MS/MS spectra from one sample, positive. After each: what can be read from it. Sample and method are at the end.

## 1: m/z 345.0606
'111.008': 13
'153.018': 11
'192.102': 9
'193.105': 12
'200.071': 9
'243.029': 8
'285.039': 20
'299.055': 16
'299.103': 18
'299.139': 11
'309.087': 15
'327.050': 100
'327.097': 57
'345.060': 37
The ion is C17H13O8+. It comes off at 194 s.
Peaks: 111.008 = C5H3O3+ | 153.018 = C7H5O4+ loss of C10H8O4 | 243.029 = C13H7O5+ loss of C4H6O3 | 285.039 = C15H9O6+ loss of C2H4O2 | 299.055 = C16H11O6+ loss of CH2O2 | 327.050 = C17H11O7+ loss of H2O | 345.060 = C17H13O8+ precursor

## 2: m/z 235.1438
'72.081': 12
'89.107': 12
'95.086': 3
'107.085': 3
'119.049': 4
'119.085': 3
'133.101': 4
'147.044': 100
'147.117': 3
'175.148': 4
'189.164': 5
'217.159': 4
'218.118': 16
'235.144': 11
The ion is C13H19N2O2+. Class: Cinnamic acids and derivatives. It comes off at 207 s.
Peaks: 72.081 = C4H10N+ loss of C9H9NO2 | 89.107 = C4H13N2+ loss of C9H6O2 | 133.101 = C10H13+ loss of C3H6N2O2 | 147.044 = C9H7O2+ loss of C4H12N2 | 218.118 = C13H16NO2+ loss of NH3 | 235.144 = C13H19N2O2+ precursor

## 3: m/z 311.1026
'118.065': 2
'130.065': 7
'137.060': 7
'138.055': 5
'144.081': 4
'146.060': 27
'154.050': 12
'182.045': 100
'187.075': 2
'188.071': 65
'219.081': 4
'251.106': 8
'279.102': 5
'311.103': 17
Best ion formula, uncertain: C17H15N2O4+. It comes off at 200 s.
Peaks: 130.065 = C9H8N+ loss of C8H7NO4 | 137.060 = C8H9O2+ loss of C9H6N2O2 | 138.055 = C7H8NO2+ loss of C10H7NO2 | 144.081 = C10H10N+ loss of C7H5NO4 | 146.060 = C9H8NO+ loss of C8H7NO3 | 154.050 = C7H8NO3+ loss of C10H7NO | 182.045 = C8H8NO4+ loss of C9H7N | 188.071 = C11H10NO2+ loss of C6H5NO2 | 311.103 = C17H15N2O4+ precursor

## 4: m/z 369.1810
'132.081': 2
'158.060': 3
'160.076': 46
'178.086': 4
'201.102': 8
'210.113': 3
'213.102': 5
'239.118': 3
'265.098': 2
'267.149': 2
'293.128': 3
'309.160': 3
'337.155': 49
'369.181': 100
Mitraphylline, C21H24N2O4, [M+H]+, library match (level 2). SMILES COC(=O)C1=COC(C)C2CN3CCC4(C(O)=Nc5ccccc54)C3CC12. Compound class: Indolizidines. It comes off at 193 s.
Peaks: 132.081 = C9H10N+ | 158.060 = C10H8NO+ | 160.076 = C10H10NO+ | 178.086 = C10H12NO2+ loss of C11H13NO2 | 201.102 = C12H13N2O+ loss of C9H12O3 | 210.113 = C11H16NO3+ loss of C10H9NO | 213.102 = C13H13N2O+ loss of C8H12O3 | 239.118 = C15H15N2O+ loss of C6H10O3 | 265.098 = C16H13N2O2+ loss of C5H12O2 | 267.149 = C17H19N2O+ loss of C4H6O3 | 293.128 = C18H17N2O2+ loss of C3H8O2 | 309.160 = C19H21N2O2+ (piece *C1=COC(C)C2CN3CCC4(C(O)=Nc5ccccc54)C3CC12) | 337.155 = C20H21N2O3+ loss of CH4O | 369.181 = C21H25N2O4+ precursor

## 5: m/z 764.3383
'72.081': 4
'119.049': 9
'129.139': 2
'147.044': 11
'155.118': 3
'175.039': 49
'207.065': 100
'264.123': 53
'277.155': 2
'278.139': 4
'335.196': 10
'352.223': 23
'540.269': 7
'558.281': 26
C40H50N3O12+; most likely C40H49N3O12 as [M+H]+. No structure assigned. Class: Cinnamic acids and derivatives. It comes off at 244 s.
Peaks: 72.081 = C4H10N+ | 119.049 = C8H7O+ | 147.044 = C9H7O2+ | 175.039 = C10H7O3+ | 207.065 = C11H11O4+ | 264.123 = C14H18NO4+ | 335.196 = C18H27N2O4+ | 352.223 = C18H30N3O4+ | 540.269 = C29H38N3O7+ | 558.281 = C29H40N3O8+
Chance of each structure for C40H49N3O12 [M+H]+: COc1cc(C=CC(=O)NCCCCN(CCCNC(=O)C=Cc2cc(OC)c(O)c(OC)c2)C(=O)C=Cc2cc(OC)c(O)c(OC)c2)cc(OC)c1O (in silico), p=0.19 | something else, p=0.81

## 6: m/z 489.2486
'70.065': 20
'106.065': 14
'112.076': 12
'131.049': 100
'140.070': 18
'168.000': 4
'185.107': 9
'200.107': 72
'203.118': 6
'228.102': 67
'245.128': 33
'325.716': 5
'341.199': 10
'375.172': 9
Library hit: Roccanin; C28H32N4O4; [M+H]+; O=C1NC(c2ccccc2)CC(=O)N2CCCC2C(=O)NC(c2ccccc2)CC(=O)N2CCCC12. (Peptidomimetics). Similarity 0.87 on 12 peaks. It comes off at 247 s.
Peaks: 70.065 = C4H8N+ pyrrolinium (proline/pyrrolidine immonium) | 106.065 = C7H8N+ | 112.076 = C6H10NO+ | 131.049 = C9H7O+ | 140.070 = C7H10NO2+ | 185.107 = C12H13N2+ | 200.107 = C13H14NO+ | 203.118 = C12H15N2O+ | 228.102 = C14H14NO2+ | 245.128 = C14H17N2O2+ | 341.199 = C21H27NO3+•

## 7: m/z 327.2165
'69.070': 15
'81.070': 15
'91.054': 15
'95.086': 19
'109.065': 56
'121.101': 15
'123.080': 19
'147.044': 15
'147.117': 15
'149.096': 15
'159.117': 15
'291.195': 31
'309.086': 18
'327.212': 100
No confident match or formula. It comes off at 237 s.

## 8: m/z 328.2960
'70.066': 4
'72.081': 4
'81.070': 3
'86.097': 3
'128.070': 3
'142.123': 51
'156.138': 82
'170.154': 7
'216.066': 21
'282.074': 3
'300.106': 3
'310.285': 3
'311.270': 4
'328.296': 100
The ion is C18H38N3O2+. It comes off at 202 s.
Peaks: 70.066 = C4H8N+ | 72.081 = C4H10N+ | 142.123 = C8H16NO+ loss of C10H22N2O | 156.138 = C9H18NO+ loss of C9H20N2O | 170.154 = C10H20NO+ loss of C8H18N2O | 311.270 = C18H35N2O2+ loss of NH3 | 328.296 = C18H38N3O2+ precursor

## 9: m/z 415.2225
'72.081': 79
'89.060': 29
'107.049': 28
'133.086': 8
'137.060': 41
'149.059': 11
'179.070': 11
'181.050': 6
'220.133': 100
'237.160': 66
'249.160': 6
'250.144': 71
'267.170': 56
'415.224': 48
C23H31N2O5+; most likely C23H30N2O5 as [M+H]+. No structure assigned. Class: Phenols. It comes off at 201 s.
Peaks: 72.081 = C4H10N+ | 107.049 = C7H7O+ | 137.060 = C8H9O2+ | 149.059 = C9H9O2+ | 179.070 = C10H11O3+ | 181.050 = C9H9O4+ | 220.133 = C13H18NO2+ loss of C10H13NO3 | 237.160 = C13H21N2O2+ loss of C10H10O3 | 249.160 = C14H21N2O2+ loss of C9H10O3 | 250.144 = C14H20NO3+ loss of C9H11NO2 | 267.170 = C14H23N2O3+ loss of C9H8O2 | 415.224 = C23H31N2O5+ precursor
Chance of each structure for C23H30N2O5 [M+H]+: COc1cc(CCC(=O)NCCCCNC(=O)CCc2ccc(O)cc2)ccc1O (in silico), p=0.21 | something else, p=0.79

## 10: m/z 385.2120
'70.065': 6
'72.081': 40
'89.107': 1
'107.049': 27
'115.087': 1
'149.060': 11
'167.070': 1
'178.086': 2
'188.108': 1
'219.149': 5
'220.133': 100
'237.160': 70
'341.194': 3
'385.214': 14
The ion is C22H29N2O4+. It comes off at 199 s.
Peaks: 70.065 = C4H8N+ | 72.081 = C4H10N+ | 107.049 = C7H7O+ | 149.060 = C9H9O2+ | 219.149 = C13H19N2O+ loss of C9H10O3 | 220.133 = C13H18NO2+ loss of C9H11NO2 | 237.160 = C13H21N2O2+ loss of C9H8O2 | 385.214 = C22H29N2O4+ precursor

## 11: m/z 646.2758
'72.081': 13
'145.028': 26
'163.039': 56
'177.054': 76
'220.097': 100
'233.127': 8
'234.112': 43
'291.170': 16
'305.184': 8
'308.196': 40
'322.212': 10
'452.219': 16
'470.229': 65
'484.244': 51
C35H40N3O9+; most likely C35H39N3O9 as [M+H]+. No structure assigned. Class: Cinnamic acids and derivatives. It comes off at 224 s.
Peaks: 72.081 = C4H10N+ | 145.028 = C9H5O2+ | 163.039 = C9H7O3+ | 177.054 = C10H9O3+ | 220.097 = C12H14NO3+ | 234.112 = C13H16NO3+ | 291.170 = C16H23N2O3+ | 308.196 = C16H26N3O3+ | 322.212 = C17H28N3O3+ | 452.219 = C27H32O6+• | 470.229 = C25H32N3O6+ loss of C10H8O3 | 484.244 = C26H34N3O6+ loss of C9H6O3
Chance of each structure for C35H39N3O9 [M+H]+: COc1cc(C=CC(=O)NCCCN(CCCCNC(=O)C=Cc2ccc(O)c(O)c2)C(=O)C=Cc2ccc(O)c(O)c2)ccc1O, p=0.27 | COc1cc(C=CC(=O)NCCCCN(CCCNC(=O)C=Cc2ccc(O)c(O)c2)C(=O)C=Cc2ccc(O)c(O)c2)ccc1O (in silico), p=0.09 | something else, p=0.64

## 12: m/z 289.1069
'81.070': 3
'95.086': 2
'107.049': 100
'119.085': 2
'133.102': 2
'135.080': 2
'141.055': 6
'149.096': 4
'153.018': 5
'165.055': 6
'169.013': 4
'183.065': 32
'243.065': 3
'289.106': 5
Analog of 1-(2,6-dimethoxyphenyl)-3-(4-hydroxyphenyl)propan-1-one (COc1cccc(OC)c1C(=O)CCc1ccc(O)cc1); mass difference +1.9793, +O -CH2. Formula C16H16O5, [M+H]+. The link is tentative. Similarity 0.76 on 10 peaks. It comes off at 213 s.
Peaks: 107.049 = C7H7O+ loss of C9H10O4 | 135.080 = C9H11O+ loss of C7H6O4 | 141.055 = C7H9O3+ loss of C9H8O2 | 165.055 = C9H9O3+ loss of C7H8O2 | 183.065 = C9H11O4+ loss of C7H6O | 289.106 = C16H17O5+ precursor

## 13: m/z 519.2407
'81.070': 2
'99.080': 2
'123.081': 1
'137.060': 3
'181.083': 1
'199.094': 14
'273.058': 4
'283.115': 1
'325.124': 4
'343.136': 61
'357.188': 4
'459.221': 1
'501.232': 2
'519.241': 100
C22H40NaO12+; most likely C22H40O12 as [M+Na]+. No structure assigned. It comes off at 211 s.
Peaks: 137.060 = C8H9O2+ | 199.094 = C8H16NaO4+ | 273.058 = C9H14NaO8+ | 343.136 = C14H24NaO8+ loss of C8H16O4 | 357.188 = C16H30NaO7+ loss of C6H10O5 | 519.241 = C22H40NaO12+ precursor

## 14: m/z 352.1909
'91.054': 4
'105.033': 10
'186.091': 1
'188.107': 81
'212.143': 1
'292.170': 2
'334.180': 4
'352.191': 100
The ion is C22H26NO3+. It comes off at 205 s.
Peaks: 91.054 = C7H7+ | 105.033 = C7H5O+ | 188.107 = C12H14NO+ loss of C10H12O2 | 334.180 = C22H24NO2+ loss of H2O | 352.191 = C22H26NO3+ precursor

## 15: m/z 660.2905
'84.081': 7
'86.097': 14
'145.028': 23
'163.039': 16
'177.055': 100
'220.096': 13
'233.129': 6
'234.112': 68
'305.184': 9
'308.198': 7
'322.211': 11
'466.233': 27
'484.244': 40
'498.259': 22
C36H42N3O9+; most likely C36H41N3O9 as [M+H]+. No structure assigned. Class: Cinnamic acids and derivatives. It comes off at 244 s.
Peaks: 84.081 = C5H10N+ | 86.097 = C5H12N+ | 145.028 = C9H5O2+ | 163.039 = C9H7O3+ | 177.055 = C10H9O3+ | 220.096 = C12H14NO3+ | 233.129 = C13H17N2O2+ | 234.112 = C13H16NO3+ | 308.198 = C16H26N3O3+ | 466.233 = C26H32N3O5+ loss of C10H10O4 | 484.244 = C26H34N3O6+ loss of C10H8O3 | 498.259 = C27H36N3O6+ loss of C9H6O3
Chance of each structure for C36H41N3O9 [M+H]+: COc1cc(C=CC(=O)NCCCCN(CCCNC(=O)C=Cc2ccc(O)c(OC)c2)C(=O)C=Cc2ccc(O)c(O)c2)ccc1O (in silico), p=0.17 | something else, p=0.83

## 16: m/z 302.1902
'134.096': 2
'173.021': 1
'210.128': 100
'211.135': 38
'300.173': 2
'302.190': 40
The ion is C22H24N+. It comes off at 252 s.
Peaks: 210.128 = C15H16N+ loss of C7H8 | 211.135 = C15H17N+• | 302.190 = C22H24N+ precursor

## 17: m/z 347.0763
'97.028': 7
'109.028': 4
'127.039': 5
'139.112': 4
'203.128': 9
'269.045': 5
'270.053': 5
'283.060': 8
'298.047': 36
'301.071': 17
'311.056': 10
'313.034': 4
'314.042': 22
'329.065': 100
The ion is C17H15O8+. It comes off at 198 s.
Peaks: 97.028 = C5H5O2+ | 127.039 = C6H7O3+ | 269.045 = C15H9O5+ loss of C2H6O3 | 283.060 = C16H11O5+ loss of CH2O2 + H2O | 298.047 = C16H10O6+• | 301.071 = C16H13O6+ loss of CH2O2 | 311.056 = C17H11O6+ loss of 2 H2O | 313.034 = C16H9O7+ loss of CH6O | 314.042 = C16H10O7+• | 329.065 = C17H13O7+ loss of H2O

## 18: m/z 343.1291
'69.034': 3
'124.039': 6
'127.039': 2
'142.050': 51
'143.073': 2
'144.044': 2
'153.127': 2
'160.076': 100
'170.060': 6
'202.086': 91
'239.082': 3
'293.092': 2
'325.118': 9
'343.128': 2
Best ion formula, uncertain: C18H19N2O5+. It comes off at 209 s.
Peaks: 124.039 = C6H6NO2+ | 142.050 = C6H8NO3+ | 160.076 = C10H10NO+ loss of C8H9NO4 | 170.060 = C11H8NO+ loss of C7H11NO4 | 202.086 = C12H12NO2+ loss of C6H7NO3 | 325.118 = C18H17N2O4+ loss of H2O | 343.128 = C18H19N2O5+ precursor
Chance of each structure for C18H18N2O5 [M+H]+: CC1(C)Oc2ccc(C#N)cc2C(n2cc(C(O)O)ccc2=O)C1O, p=0.10 | something else, p=0.90

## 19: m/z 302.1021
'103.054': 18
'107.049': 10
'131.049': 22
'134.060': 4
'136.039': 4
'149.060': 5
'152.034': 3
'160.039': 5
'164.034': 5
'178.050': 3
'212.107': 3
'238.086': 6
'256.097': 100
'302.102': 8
C16H16NO5+; most likely C16H15NO5 as [M+H]+. No structure assigned. Class: Carboxylic acids and derivatives. It comes off at 230 s.
Peaks: 103.054 = C8H7+ loss of C8H9NO5 | 107.049 = C7H7O+ loss of C9H9NO4 | 131.049 = C9H7O+ loss of C7H9NO4 | 136.039 = C7H6NO2+ loss of C9H10O3 | 149.060 = C9H9O2+ loss of C7H7NO3 | 160.039 = C9H6NO2+ loss of C7H10O3 | 164.034 = C8H6NO3+ loss of C8H10O2 | 238.086 = C15H12NO2+ loss of CH2O2 + H2O | 256.097 = C15H14NO3+ loss of CH2O2 | 302.102 = C16H16NO5+ precursor
Chance of each structure for C16H15NO5 [M+H]+: O=C(O)c1ccc(O)c(NC(Cc2ccccc2)C(=O)O)c1, p=0.14 | something else, p=0.86

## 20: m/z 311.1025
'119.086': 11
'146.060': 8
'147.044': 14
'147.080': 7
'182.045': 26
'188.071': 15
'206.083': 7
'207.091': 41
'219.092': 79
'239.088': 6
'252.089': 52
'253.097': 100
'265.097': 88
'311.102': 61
The ion is C17H15N2O4+. It comes off at 248 s.
Peaks: 119.086 = C9H11+ loss of C8H4N2O4 | 146.060 = C9H8NO+ loss of C8H7NO3 | 147.044 = C9H7O2+ loss of C8H8N2O2 | 147.080 = C10H11O+ loss of C7H4N2O3 | 182.045 = C8H8NO4+ loss of C9H7N | 188.071 = C11H10NO2+ loss of C6H5NO2 | 207.091 = C14H11N2+ loss of C3H4O4 | 219.092 = C15H11N2+ loss of C2H4O4 | 252.089 = C15H12N2O2+• | 253.097 = C15H13N2O2+ loss of C2H2O2 | 265.097 = C16H13N2O2+ loss of CH2O2 | 311.102 = C17H15N2O4+ precursor

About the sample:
Source given for the study: environmental samples
Mass spectrometer: Q Exactive
Preparation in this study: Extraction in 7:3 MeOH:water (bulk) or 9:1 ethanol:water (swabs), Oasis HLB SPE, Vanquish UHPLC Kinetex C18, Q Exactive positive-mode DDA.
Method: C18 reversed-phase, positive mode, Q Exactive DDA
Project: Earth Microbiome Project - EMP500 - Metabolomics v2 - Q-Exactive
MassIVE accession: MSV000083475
